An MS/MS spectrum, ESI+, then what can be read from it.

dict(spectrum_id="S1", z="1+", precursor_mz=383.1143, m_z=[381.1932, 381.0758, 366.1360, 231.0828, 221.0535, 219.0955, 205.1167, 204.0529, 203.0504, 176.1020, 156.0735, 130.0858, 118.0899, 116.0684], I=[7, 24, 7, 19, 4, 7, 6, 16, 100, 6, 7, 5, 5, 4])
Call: Composition C12H24NaO12+; not identified further. Observed at 0.3 min.

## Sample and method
Organism: Mus musculus
Acquired on: maXis
Method: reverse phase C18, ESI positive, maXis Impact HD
Time: 11 months
Strain: C57Bl/6
Genotype: wild type
Extract: ethanol-water (9:1)
Health: NASH,lean, adenomas
Material: feces
Antibiotics: none
Treatment: normal chow diet
Title: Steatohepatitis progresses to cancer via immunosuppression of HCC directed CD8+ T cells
